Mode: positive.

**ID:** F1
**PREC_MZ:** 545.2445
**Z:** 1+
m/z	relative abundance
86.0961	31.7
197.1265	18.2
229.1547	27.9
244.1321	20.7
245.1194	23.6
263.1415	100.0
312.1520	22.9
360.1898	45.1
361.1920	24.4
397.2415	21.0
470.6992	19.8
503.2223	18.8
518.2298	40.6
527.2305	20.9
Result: Peaks explained: 527.2305 C25H29F2N8O3+, 518.2298 C24H30F2N7O4+, 503.2223 C24H29F2N6O4+, 229.1547 C11H21N2O3+, 86.0961 C5H12N+. Formula only (level 4): C25H30F2N8O4, [M+H]+. It comes off at 180 s.

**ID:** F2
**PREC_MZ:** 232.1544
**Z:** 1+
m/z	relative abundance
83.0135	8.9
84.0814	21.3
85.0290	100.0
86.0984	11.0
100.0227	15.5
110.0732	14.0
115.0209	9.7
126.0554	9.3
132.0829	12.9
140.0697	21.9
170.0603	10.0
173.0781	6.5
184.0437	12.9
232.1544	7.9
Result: Fragment formulas: 126.0554 C6H8NO2+, 85.0290 C4H5O2+, 84.0814 C5H10N+. Ion formula C11H22NO4+; adduct and structure open. Estimated probability 0.98. It comes off at 91 s.

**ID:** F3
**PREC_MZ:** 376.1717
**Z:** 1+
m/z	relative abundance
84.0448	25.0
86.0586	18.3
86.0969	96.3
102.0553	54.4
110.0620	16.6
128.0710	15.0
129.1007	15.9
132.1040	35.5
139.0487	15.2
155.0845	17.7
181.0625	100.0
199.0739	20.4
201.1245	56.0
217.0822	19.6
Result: Fragment formulas: 201.1245 C9H17N2O3+, 86.0969 C5H12N+. Likely formula C15H25N3O8 ([M+H]+, ion C15H26N3O8+). Estimated probability 0.92. It comes off at 115 s.
Structure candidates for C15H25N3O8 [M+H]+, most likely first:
Glu-Asp-Leu, CC(C)CC(NC(=O)C(CC(=O)O)NC(=O)C(N)CCC(=O)O)C(=O)O: 17%
Glu-Asp-Ile, CCC(C)C(NC(=O)C(CC(=O)O)NC(=O)C(N)CCC(=O)O)C(=O)O: 8%
not listed: 75%

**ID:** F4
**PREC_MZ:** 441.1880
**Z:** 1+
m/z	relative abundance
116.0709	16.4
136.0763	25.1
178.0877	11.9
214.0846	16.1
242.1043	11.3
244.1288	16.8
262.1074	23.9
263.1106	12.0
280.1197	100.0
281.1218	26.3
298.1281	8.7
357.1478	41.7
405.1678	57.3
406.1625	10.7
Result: Fragments: 405.1678 C20H25N2O7+, 136.0763 C8H10NO+. Likely formula C20H28N2O9 ([M+H]+, ion C20H29N2O9+). Estimated probability 0.92. It comes off at 89 s.
Structure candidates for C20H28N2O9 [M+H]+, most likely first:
O=C(CNC(Cc1ccc(O)cc1)C(=O)N1CCCC1C(=O)O)C(O)C(O)C(O)CO (in silico): 7%
O=C(O)C1CCCN1C(=O)C(Cc1ccc(O)cc1)NCC1(O)OC(CO)C(O)C1O (in silico): 6%
not listed: 87%

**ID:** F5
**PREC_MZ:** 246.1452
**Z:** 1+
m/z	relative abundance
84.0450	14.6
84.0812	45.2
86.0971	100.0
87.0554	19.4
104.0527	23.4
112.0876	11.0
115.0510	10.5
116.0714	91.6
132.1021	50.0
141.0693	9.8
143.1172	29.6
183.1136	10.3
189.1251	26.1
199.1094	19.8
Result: Peaks explained: 143.1172 C7H15N2O+, 132.1021 C6H14NO2+, 116.0714 C5H10NO2+, 87.0554 C3H7N2O+, 86.0971 C5H12N+, 84.0812 C5H10N+. Likely formula C10H19N3O4 ([M+H]+, ion C10H20N3O4+). Likely class: Carboxylic acids and derivatives. Estimated probability 0.96. It comes off at 90 s.
Structure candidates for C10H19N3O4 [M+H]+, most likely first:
Gly-Gly-Ile, CCC(C)C(NC(=O)CNC(=O)CN)C(=O)O: 25%
Gly-Gly-Leu, CC(C)CC(NC(=O)CNC(=O)CN)C(=O)O: 19%
not listed: 56%

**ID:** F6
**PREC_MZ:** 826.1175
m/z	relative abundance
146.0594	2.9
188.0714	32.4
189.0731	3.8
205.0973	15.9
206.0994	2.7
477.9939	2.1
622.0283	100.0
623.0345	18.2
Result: Unknown. It comes off at 120 s.

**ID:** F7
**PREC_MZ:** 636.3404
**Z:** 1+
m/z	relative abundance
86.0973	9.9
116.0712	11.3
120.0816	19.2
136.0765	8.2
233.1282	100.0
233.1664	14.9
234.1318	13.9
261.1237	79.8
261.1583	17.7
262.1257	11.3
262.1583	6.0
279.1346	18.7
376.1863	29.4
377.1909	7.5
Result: Fragments: 261.1237 C14H17N2O3+, 233.1282 C13H17N2O2+. Likely formula C34H45N5O7 ([M+H]+, ion C34H46N5O7+). Estimated probability 0.99. It comes off at 168 s.
Structure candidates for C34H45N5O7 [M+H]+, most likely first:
CCC(C)C(NC(=O)C(N)Cc1ccccc1)C(=O)N1CCCC1C(=O)NC(Cc1ccc(O)cc1)C(=O)N1CCCC1C(=O)O (in silico): 7%
CC(C)CC(NC(=O)C(N)Cc1ccccc1)C(=O)N1CCCC1C(=O)NC(Cc1ccc(O)cc1)C(=O)N1CCCC1C(=O)O (in silico): 5%
not listed: 88%

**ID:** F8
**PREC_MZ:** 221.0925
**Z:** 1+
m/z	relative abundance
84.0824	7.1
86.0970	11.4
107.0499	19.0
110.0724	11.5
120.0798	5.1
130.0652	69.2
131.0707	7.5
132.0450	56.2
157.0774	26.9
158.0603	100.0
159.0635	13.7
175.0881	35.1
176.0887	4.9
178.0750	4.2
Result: Fragment formulas: 158.0603 C10H8NO+, 132.0450 C8H6NO+, 130.0652 C9H8N+, 120.0798 C8H10N+, 107.0499 C7H7O+. Likely formula C11H12N2O3 ([M+H]+, ion C11H13N2O3+). Likely class: Indoles and derivatives. Estimated probability 0.95. It comes off at 75 s.
Structure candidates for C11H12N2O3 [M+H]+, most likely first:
Oxindolylalanine, NC(CC1C(=O)Nc2ccccc21)C(=O)O: 39%
2-amino-3-(3-hydroxyindol-3-yl)propanoic acid, NC(CC1(O)C=Nc2ccccc21)C(=O)O: 5%
2-(3-amino-2-oxo-3,4-dihydro-1H-quinolin-4-yl)acetic acid, NC1C(=O)Nc2ccccc2C1CC(=O)O: 4%
NC1CC2(O)C(O)c3ccccc3N2C1=O (in silico): 3%
not listed: 49%

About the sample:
Source: Bifidobacterium longum
Mass spectrometer: maXis
Extract: methanol
Strain: Bifidobacterium longum subsp. longum 1_6B
Method: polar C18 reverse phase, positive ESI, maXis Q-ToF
Material: bacterial culture
Time: 72 h anaerobic incubation
Medium: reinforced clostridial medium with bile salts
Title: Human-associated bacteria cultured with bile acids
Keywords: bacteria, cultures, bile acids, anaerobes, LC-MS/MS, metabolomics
